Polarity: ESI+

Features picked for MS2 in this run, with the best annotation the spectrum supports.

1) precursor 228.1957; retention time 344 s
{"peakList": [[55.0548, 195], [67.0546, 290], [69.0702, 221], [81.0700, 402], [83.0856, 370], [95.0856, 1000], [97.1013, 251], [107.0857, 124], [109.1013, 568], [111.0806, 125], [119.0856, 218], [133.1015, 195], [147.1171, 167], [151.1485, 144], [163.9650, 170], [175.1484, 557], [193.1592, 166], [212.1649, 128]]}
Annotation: Ion formula C13H26NO2+; adduct and structure open.
Assigned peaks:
- 212.1649 C12H22NO2+ loss of CH4
- 193.1592 C13H21O+ loss of H2O + NH3
- 175.1484 C13H19+ loss of 2 H2O + NH3
- 151.1485 C11H19+ loss of C2H7NO2
- 147.1171 C11H15+ loss of C2H11NO2
- 133.1015 C10H13+ loss of C3H13NO2
- 119.0856 C9H11+
- 111.0806 C7H11O+
- 109.1013 C8H13+
- 107.0857 C8H11+
- 97.1013 C7H13+
- 95.0856 C7H11+
- 83.0856 C6H11+
- 81.0700 C6H9+
- 69.0702 C5H9+
- 67.0546 C5H7+
- 55.0548 C4H7+

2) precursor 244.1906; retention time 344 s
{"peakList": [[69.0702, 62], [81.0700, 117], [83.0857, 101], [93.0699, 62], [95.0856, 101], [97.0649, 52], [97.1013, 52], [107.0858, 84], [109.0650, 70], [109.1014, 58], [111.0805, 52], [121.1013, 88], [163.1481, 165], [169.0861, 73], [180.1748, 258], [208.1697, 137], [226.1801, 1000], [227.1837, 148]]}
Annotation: Likely formula C13H25NO3 ([M+H]+, ion C13H26NO3+). Class: Fatty Acyls.
Possible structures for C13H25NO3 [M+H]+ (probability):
- 13-amino-13-oxotridecanoic acid, NC(=O)CCCCCCCCCCCC(=O)O (in silico) 0.21
- something else 0.79
Assigned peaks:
- 226.1801 C13H24NO2+ loss of H2O
- 208.1697 C13H22NO+ loss of 2 H2O
- 180.1748 C12H22N+ loss of CH2O2 + H2O
- 163.1481 C12H19+ loss of CH7NO3
- 121.1013 C9H13+
- 111.0805 C7H11O+
- 109.1014 C8H13+
- 109.0650 C7H9O+
- 107.0858 C8H11+
- 97.1013 C7H13+
- 97.0649 C6H9O+
- 95.0856 C7H11+
- 93.0699 C7H9+
- 83.0857 C6H11+
- 81.0700 C6H9+
- 69.0702 C5H9+

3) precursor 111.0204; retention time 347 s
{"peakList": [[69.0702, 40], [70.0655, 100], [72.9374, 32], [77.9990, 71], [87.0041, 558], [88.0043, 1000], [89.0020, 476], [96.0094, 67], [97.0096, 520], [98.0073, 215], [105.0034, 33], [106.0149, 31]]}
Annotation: Not annotated.

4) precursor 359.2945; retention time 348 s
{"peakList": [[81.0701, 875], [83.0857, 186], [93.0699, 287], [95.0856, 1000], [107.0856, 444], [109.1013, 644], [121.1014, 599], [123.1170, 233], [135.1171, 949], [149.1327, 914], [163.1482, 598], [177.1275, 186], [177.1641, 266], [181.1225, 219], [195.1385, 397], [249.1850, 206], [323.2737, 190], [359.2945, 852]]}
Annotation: C24H40O3, seen as [M+H-H2O]+. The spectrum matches Lithocholic acid, CC(CCC(=O)O)C1CCC2C3CCC4CC(O)CCC4(C)C3CCC12C (MSI level 2). Belongs to Steroids and steroid derivatives.
Assigned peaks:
- 359.2945 C24H39O2+ (precursor)
- 323.2737 C24H35+ loss of 2 H2O
- 249.1850 C16H25O2+
- 195.1385 C12H19O2+
- 181.1225 C11H17O2+
- 177.1641 C13H21+
- 177.1275 C12H17O+
- 163.1482 C12H19+
- 149.1327 C11H17+
- 135.1171 C10H15+
- 123.1170 C9H15+
- 121.1014 C9H13+
- 109.1013 C8H13+
- 107.0856 C8H11+
- 95.0856 C7H11+
- 93.0699 C7H9+
- 83.0857 C6H11+
- 81.0701 C6H9+

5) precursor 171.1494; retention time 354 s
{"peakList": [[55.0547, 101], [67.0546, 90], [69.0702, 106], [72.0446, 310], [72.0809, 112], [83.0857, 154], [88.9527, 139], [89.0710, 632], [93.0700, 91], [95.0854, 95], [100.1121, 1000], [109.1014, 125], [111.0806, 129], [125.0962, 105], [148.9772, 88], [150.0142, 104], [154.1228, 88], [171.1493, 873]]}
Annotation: Likely formula C9H18N2O ([M+H]+, ion C9H19N2O+).
Possible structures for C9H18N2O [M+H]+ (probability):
- 3-amino-N-cyclohexylpropanamide, NCCC(=O)NC1CCCCC1 0.04
- 1-Cyclohexyl-3-ethylurea, CCNC(=O)NC1CCCCC1 0.04
- 2-amino-N-cyclohexylpropanamide, CC(N)C(=O)NC1CCCCC1 0.03
- something else 0.89
Assigned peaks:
- 171.1493 C9H19N2O+ (precursor)
- 154.1228 C9H16NO+ loss of NH3
- 125.0962 C8H13O+ loss of CH6N2
- 111.0806 C7H11O+ loss of C2H8N2
- 109.1014 C8H13+ loss of CH6N2O
- 100.1121 C6H14N+ loss of C3H5NO
- 95.0854 C7H11+ loss of C2H8N2O
- 93.0700 C7H9+ loss of C2H10N2O
- 89.0710 C3H9N2O+ loss of C6H10
- 83.0857 C6H11+ loss of C3H8N2O
- 72.0809 C4H10N+ loss of C5H9NO
- 72.0446 C3H6NO+ loss of C6H13N
- 69.0702 C5H9+
- 67.0546 C5H7+
- 55.0547 C4H7+

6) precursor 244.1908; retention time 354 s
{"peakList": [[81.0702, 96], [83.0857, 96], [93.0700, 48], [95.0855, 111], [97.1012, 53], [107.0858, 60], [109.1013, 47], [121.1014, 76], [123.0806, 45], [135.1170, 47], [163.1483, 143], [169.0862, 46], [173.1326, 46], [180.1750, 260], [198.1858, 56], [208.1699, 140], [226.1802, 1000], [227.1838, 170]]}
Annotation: Likely formula C13H25NO3 ([M+H]+, ion C13H26NO3+). Class: Fatty Acyls.
Possible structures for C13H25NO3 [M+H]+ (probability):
- 13-amino-13-oxotridecanoic acid, NC(=O)CCCCCCCCCCCC(=O)O (in silico) 0.21
- something else 0.79
Assigned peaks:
- 226.1802 C13H24NO2+ loss of H2O
- 208.1699 C13H22NO+ loss of 2 H2O
- 198.1858 C12H24NO+ loss of CH2O2
- 180.1750 C12H22N+ loss of CH2O2 + H2O
- 173.1326 C13H17+ loss of H9NO3
- 163.1483 C12H19+ loss of CH7NO3
- 135.1170 C10H15+
- 123.0806 C8H11O+
- 121.1014 C9H13+
- 109.1013 C8H13+
- 107.0858 C8H11+
- 97.1012 C7H13+
- 95.0855 C7H11+
- 93.0700 C7H9+
- 83.0857 C6H11+
- 81.0702 C6H9+

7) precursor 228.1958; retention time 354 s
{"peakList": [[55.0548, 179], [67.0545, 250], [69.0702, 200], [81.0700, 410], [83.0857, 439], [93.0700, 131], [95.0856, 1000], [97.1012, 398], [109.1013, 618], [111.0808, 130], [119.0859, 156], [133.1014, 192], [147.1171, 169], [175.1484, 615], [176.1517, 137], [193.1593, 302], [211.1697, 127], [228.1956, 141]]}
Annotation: Ion formula C13H26NO2+; adduct and structure open.
Assigned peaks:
- 228.1956 C13H26NO2+ (precursor)
- 211.1697 C13H23O2+ loss of NH3
- 193.1593 C13H21O+ loss of H2O + NH3
- 175.1484 C13H19+ loss of 2 H2O + NH3
- 147.1171 C11H15+ loss of C2H11NO2
- 133.1014 C10H13+ loss of C3H13NO2
- 119.0859 C9H11+
- 111.0808 C7H11O+
- 109.1013 C8H13+
- 97.1012 C7H13+
- 95.0856 C7H11+
- 93.0700 C7H9+
- 83.0857 C6H11+
- 81.0700 C6H9+
- 69.0702 C5H9+
- 67.0545 C5H7+
- 55.0548 C4H7+

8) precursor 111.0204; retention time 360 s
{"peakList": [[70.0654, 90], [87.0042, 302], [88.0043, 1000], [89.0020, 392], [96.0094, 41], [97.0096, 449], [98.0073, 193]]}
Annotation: Unknown.

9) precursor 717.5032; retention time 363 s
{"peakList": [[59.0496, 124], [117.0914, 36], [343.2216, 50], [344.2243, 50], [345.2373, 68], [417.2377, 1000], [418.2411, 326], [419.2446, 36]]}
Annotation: No confident match or formula.

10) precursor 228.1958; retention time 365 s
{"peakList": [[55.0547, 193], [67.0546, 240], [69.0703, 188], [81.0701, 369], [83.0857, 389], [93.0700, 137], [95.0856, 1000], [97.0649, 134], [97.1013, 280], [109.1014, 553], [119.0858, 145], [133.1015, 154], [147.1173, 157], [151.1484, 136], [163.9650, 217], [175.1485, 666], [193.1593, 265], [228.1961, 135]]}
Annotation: Ion formula C13H26NO2+; adduct and structure open. Class: Fatty Acyls.
Assigned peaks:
- 228.1961 C13H26NO2+ (precursor)
- 193.1593 C13H21O+ loss of H2O + NH3
- 175.1485 C13H19+ loss of 2 H2O + NH3
- 151.1484 C11H19+ loss of C2H7NO2
- 147.1173 C11H15+ loss of C2H11NO2
- 133.1015 C10H13+ loss of C3H13NO2
- 119.0858 C9H11+
- 109.1014 C8H13+
- 97.1013 C7H13+
- 97.0649 C6H9O+
- 95.0856 C7H11+
- 93.0700 C7H9+
- 83.0857 C6H11+
- 81.0701 C6H9+
- 69.0703 C5H9+
- 67.0546 C5H7+
- 55.0547 C4H7+

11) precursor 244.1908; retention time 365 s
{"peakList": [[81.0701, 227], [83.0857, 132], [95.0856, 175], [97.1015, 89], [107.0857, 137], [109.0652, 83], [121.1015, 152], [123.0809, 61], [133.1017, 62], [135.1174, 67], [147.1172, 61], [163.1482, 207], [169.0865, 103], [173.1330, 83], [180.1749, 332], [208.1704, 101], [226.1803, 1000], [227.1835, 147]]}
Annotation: Likely formula C13H25NO3 ([M+H]+, ion C13H26NO3+). Class: Fatty Acyls.
Possible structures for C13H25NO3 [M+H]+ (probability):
- 13-amino-13-oxotridecanoic acid, NC(=O)CCCCCCCCCCCC(=O)O (in silico) 0.21
- something else 0.79
Assigned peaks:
- 226.1803 C13H24NO2+ loss of H2O
- 208.1704 C13H22NO+ loss of 2 H2O
- 180.1749 C12H22N+ loss of CH2O2 + H2O
- 173.1330 C13H17+ loss of H9NO3
- 163.1482 C12H19+ loss of CH7NO3
- 147.1172 C11H15+ loss of C2H11NO3
- 135.1174 C10H15+
- 133.1017 C10H13+
- 123.0809 C8H11O+
- 121.1015 C9H13+
- 109.0652 C7H9O+
- 107.0857 C8H11+
- 97.1015 C7H13+
- 95.0856 C7H11+
- 83.0857 C6H11+
- 81.0701 C6H9+

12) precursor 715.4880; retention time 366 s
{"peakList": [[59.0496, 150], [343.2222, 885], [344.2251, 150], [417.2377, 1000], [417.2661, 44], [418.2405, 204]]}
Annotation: Unassigned.

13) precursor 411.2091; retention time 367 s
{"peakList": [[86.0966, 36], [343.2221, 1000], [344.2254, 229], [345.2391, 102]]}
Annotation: Unknown.

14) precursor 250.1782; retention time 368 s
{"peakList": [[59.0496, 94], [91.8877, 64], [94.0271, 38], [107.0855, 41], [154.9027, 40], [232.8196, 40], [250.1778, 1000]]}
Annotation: Ion formula C13H25NNaO2+; adduct and structure open. Another ion of the same compound would help confirm this.
Assigned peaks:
- 250.1778 C13H25NNaO2+ (precursor)
- 107.0855 C8H11+
- 94.0271 C3H5NNaO+
- 59.0496 C3H7O+

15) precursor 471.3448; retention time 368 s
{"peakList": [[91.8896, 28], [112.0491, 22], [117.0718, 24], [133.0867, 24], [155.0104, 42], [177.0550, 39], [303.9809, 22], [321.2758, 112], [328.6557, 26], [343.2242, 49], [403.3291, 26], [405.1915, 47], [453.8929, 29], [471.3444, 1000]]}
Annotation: Unknown.

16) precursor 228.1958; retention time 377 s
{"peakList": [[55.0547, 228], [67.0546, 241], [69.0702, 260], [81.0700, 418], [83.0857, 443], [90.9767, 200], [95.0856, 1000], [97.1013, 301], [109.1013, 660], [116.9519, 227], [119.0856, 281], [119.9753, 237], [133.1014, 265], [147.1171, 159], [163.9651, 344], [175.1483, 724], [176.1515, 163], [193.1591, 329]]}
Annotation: Ion formula C13H26NO2+; adduct and structure open. Class: Fatty Acyls.
Assigned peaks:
- 193.1591 C13H21O+ loss of H2O + NH3
- 175.1483 C13H19+ loss of 2 H2O + NH3
- 147.1171 C11H15+ loss of C2H11NO2
- 133.1014 C10H13+ loss of C3H13NO2
- 119.0856 C9H11+
- 109.1013 C8H13+
- 97.1013 C7H13+
- 95.0856 C7H11+
- 83.0857 C6H11+
- 81.0700 C6H9+
- 69.0702 C5H9+
- 67.0546 C5H7+
- 55.0547 C4H7+

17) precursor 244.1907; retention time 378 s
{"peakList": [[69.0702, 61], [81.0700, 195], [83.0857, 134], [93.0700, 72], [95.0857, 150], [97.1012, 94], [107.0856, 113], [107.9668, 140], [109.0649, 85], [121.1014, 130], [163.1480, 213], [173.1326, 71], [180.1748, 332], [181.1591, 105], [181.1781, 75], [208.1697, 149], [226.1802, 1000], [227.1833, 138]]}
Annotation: Likely formula C13H25NO3 ([M+H]+, ion C13H26NO3+). Class: Fatty Acyls.
Possible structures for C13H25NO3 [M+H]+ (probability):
- 13-amino-13-oxotridecanoic acid, NC(=O)CCCCCCCCCCCC(=O)O (in silico) 0.21
- something else 0.79
Assigned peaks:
- 226.1802 C13H24NO2+ loss of H2O
- 208.1697 C13H22NO+ loss of 2 H2O
- 181.1591 C12H21O+ loss of CH5NO2
- 180.1748 C12H22N+ loss of CH2O2 + H2O
- 173.1326 C13H17+ loss of H9NO3
- 163.1480 C12H19+ loss of CH7NO3
- 121.1014 C9H13+
- 109.0649 C7H9O+
- 107.0856 C8H11+
- 97.1012 C7H13+
- 95.0857 C7H11+
- 93.0700 C7H9+
- 83.0857 C6H11+
- 81.0700 C6H9+
- 69.0702 C5H9+

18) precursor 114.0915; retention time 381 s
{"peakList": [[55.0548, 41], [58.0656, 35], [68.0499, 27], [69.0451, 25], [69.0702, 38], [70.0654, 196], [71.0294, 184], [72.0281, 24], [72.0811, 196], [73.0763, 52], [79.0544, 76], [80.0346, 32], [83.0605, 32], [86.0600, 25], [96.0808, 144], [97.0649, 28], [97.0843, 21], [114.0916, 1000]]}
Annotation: Ion formula C6H12NO+; adduct and structure open.
Assigned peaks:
- 114.0916 C6H12NO+ (precursor)
- 97.0649 C6H9O+ loss of NH3
- 96.0808 C6H10N+ loss of H2O
- 86.0600 C4H8NO+ loss of C2H4
- 79.0544 C6H7+ loss of H2O + NH3
- 72.0811 C4H10N+ loss of C2H2O
- 70.0654 C4H8N+ loss of C2H4O
- 69.0702 C5H9+ loss of CH3NO
- 68.0499 C4H6N+ loss of C2H6O
- 58.0656 C3H8N+ loss of C3H4O
- 55.0548 C4H7+ loss of C2H5NO

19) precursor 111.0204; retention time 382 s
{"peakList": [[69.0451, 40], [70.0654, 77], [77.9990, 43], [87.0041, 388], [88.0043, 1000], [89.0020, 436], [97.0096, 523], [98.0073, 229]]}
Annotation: No confident match or formula.

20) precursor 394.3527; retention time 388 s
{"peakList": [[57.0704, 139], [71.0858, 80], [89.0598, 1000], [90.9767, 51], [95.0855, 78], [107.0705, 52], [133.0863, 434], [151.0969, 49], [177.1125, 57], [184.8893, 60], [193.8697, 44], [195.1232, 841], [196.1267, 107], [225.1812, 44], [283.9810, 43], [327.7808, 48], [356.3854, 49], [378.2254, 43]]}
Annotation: Likely formula C21H44O5 ([M+NH4]+, ion C21H48NO5+). Class: Organooxygen compounds.
Possible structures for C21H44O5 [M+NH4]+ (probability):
- 2-[2-[2-(2-tridecoxyethoxy)ethoxy]ethoxy]ethanol, CCCCCCCCCCCCCOCCOCCOCCOCCO 0.30
- 2-[2-[2-[2-(11-methyldodecoxy)ethoxy]ethoxy]ethoxy]ethanol, CC(C)CCCCCCCCCCOCCOCCOCCOCCO 0.05
- something else 0.65
Assigned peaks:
- 195.1232 C8H19O5+
- 151.0969 C6H15O4+
- 107.0705 C4H11O3+
- 95.0855 C7H11+
- 71.0858 C5H11+
- 57.0704 C4H9+

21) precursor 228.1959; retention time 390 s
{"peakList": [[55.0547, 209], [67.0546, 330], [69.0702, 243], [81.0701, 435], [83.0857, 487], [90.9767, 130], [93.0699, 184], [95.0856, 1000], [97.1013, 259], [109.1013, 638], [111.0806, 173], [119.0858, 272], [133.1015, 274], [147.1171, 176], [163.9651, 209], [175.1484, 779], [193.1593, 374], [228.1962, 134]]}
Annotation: Ion formula C13H26NO2+; adduct and structure open. Class: Fatty Acyls.
Assigned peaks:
- 228.1962 C13H26NO2+ (precursor)
- 193.1593 C13H21O+ loss of H2O + NH3
- 175.1484 C13H19+ loss of 2 H2O + NH3
- 147.1171 C11H15+ loss of C2H11NO2
- 133.1015 C10H13+ loss of C3H13NO2
- 119.0858 C9H11+
- 111.0806 C7H11O+
- 109.1013 C8H13+
- 97.1013 C7H13+
- 95.0856 C7H11+
- 93.0699 C7H9+
- 83.0857 C6H11+
- 81.0701 C6H9+
- 69.0702 C5H9+
- 67.0546 C5H7+
- 55.0547 C4H7+

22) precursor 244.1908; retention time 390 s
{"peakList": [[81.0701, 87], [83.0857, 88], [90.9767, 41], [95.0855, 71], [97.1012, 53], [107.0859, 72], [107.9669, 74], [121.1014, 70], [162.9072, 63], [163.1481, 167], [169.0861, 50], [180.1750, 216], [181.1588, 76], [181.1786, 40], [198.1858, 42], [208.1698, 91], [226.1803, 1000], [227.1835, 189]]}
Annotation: Likely formula C13H25NO3 ([M+H]+, ion C13H26NO3+). Class: Fatty Acyls.
Possible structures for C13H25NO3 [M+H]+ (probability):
- 13-amino-13-oxotridecanoic acid, NC(=O)CCCCCCCCCCCC(=O)O (in silico) 0.21
- something else 0.79
Assigned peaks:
- 226.1803 C13H24NO2+ loss of H2O
- 208.1698 C13H22NO+ loss of 2 H2O
- 198.1858 C12H24NO+ loss of CH2O2
- 181.1588 C12H21O+ loss of CH5NO2
- 180.1750 C12H22N+ loss of CH2O2 + H2O
- 163.1481 C12H19+ loss of CH7NO3
- 121.1014 C9H13+
- 107.0859 C8H11+
- 97.1012 C7H13+
- 95.0855 C7H11+
- 83.0857 C6H11+
- 81.0701 C6H9+

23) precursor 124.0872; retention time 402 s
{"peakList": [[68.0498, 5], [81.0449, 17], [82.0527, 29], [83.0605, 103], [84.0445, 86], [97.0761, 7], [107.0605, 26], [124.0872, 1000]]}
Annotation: Ion formula C6H10N3+; adduct and structure open.
Assigned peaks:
- 124.0872 C6H10N3+ (precursor)
- 107.0605 C6H7N2+ loss of NH3
- 97.0761 C5H9N2+ loss of HCN
- 83.0605 C4H7N2+ loss of C2H3N
- 81.0449 C4H5N2+ loss of C2H5N
- 68.0498 C4H6N+ loss of C2H4N2

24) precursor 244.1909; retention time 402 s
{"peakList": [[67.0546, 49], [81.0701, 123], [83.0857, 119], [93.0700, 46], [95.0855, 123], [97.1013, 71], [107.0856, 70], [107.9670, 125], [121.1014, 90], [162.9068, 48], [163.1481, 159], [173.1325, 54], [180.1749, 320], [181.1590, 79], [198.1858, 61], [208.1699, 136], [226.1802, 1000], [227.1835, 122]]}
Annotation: Likely formula C13H25NO3 ([M+H]+, ion C13H26NO3+). Class: Fatty Acyls.
Possible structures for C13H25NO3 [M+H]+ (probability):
- 13-amino-13-oxotridecanoic acid, NC(=O)CCCCCCCCCCCC(=O)O (in silico) 0.21
- something else 0.79
Assigned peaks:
- 226.1802 C13H24NO2+ loss of H2O
- 208.1699 C13H22NO+ loss of 2 H2O
- 198.1858 C12H24NO+ loss of CH2O2
- 181.1590 C12H21O+ loss of CH5NO2
- 180.1749 C12H22N+ loss of CH2O2 + H2O
- 173.1325 C13H17+ loss of H9NO3
- 163.1481 C12H19+ loss of CH7NO3
- 121.1014 C9H13+
- 107.0856 C8H11+
- 97.1013 C7H13+
- 95.0855 C7H11+
- 93.0700 C7H9+
- 83.0857 C6H11+
- 81.0701 C6H9+
- 67.0546 C5H7+

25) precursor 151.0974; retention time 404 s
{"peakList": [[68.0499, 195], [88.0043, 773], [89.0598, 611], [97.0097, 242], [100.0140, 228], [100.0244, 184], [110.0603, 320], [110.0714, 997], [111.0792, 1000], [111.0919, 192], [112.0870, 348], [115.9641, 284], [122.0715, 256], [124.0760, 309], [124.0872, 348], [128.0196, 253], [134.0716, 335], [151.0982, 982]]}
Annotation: Ion formula C7H11N4+; adduct and structure open.
Assigned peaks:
- 151.0982 C7H11N4+ (precursor)
- 134.0716 C7H8N3+ loss of NH3
- 124.0872 C6H10N3+ loss of HCN
- 122.0715 C6H8N3+ loss of CH3N
- 112.0870 C5H10N3+ loss of C2HN
- 111.0919 C6H11N2+ loss of CN2
- 110.0714 C5H8N3+ loss of C2H3N
- 68.0499 C4H6N+ loss of C3H5N3

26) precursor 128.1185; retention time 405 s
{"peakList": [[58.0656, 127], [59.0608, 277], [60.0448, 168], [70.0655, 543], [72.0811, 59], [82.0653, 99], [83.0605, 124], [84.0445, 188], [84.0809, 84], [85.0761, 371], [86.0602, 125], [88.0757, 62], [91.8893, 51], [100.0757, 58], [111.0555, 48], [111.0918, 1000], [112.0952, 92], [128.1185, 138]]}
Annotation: Ion formula C6H14N3+; adduct and structure open.
Possible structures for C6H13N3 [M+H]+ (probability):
- 2-(2-methyl-4,5-dihydroimidazol-1-yl)ethanamine, CC1=NCCN1CCN 0.10
- something else 0.90
Assigned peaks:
- 128.1185 C6H14N3+ (precursor)
- 111.0918 C6H11N2+ loss of NH3
- 85.0761 C4H9N2+ loss of C2H5N
- 84.0809 C5H10N+ loss of CH4N2
- 83.0605 C4H7N2+ loss of C2H7N
- 82.0653 C5H8N+ loss of CH6N2
- 72.0811 C4H10N+ loss of C2H4N2
- 70.0655 C4H8N+ loss of C2H6N2
- 59.0608 C2H7N2+ loss of C4H7N
- 58.0656 C3H8N+ loss of C3H6N2

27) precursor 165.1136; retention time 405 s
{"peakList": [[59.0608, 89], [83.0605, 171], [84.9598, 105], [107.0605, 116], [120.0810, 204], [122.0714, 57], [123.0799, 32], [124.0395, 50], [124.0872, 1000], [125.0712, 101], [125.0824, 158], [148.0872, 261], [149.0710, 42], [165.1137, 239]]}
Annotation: Ion formula C8H13N4+; adduct and structure open.
Assigned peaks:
- 165.1137 C8H13N4+ (precursor)
- 148.0872 C8H10N3+ loss of NH3
- 125.0824 C5H9N4+ loss of C3H4
- 124.0872 C6H10N3+ loss of C2H3N
- 122.0714 C6H8N3+ loss of C2H5N
- 107.0605 C6H7N2+ loss of C2H6N2
- 83.0605 C4H7N2+ loss of C4H6N2
- 59.0608 C2H7N2+

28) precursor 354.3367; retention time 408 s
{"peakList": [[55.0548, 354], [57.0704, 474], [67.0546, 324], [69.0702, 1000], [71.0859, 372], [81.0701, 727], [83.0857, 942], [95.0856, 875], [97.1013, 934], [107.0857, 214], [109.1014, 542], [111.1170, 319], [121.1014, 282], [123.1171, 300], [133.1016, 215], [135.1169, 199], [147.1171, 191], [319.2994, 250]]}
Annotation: Ion formula C22H44NO2+; adduct and structure open.
Assigned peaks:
- 319.2994 C22H39O+ loss of H2O + NH3
- 147.1171 C11H15+
- 135.1169 C10H15+
- 133.1016 C10H13+
- 123.1171 C9H15+
- 121.1014 C9H13+
- 111.1170 C8H15+
- 109.1014 C8H13+
- 107.0857 C8H11+
- 97.1013 C7H13+
- 95.0856 C7H11+
- 83.0857 C6H11+
- 81.0701 C6H9+
- 71.0859 C5H11+
- 69.0702 C5H9+
- 67.0546 C5H7+
- 57.0704 C4H9+
- 55.0548 C4H7+

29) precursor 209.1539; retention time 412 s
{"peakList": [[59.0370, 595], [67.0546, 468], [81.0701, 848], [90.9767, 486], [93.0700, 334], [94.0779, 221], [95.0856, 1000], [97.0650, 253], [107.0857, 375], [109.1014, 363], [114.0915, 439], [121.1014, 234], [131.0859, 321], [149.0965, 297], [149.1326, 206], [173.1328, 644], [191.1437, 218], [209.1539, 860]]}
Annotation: Ion formula C13H21O2+; adduct and structure open.
Assigned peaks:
- 209.1539 C13H21O2+ (precursor)
- 191.1437 C13H19O+ loss of H2O
- 173.1328 C13H17+ loss of 2 H2O
- 149.1326 C11H17+ loss of C2H4O2
- 149.0965 C10H13O+ loss of C3H8O
- 131.0859 C10H11+ loss of C3H10O2
- 121.1014 C9H13+ loss of C4H8O2
- 109.1014 C8H13+
- 107.0857 C8H11+
- 97.0650 C6H9O+
- 95.0856 C7H11+
- 93.0700 C7H9+
- 81.0701 C6H9+
- 67.0546 C5H7+
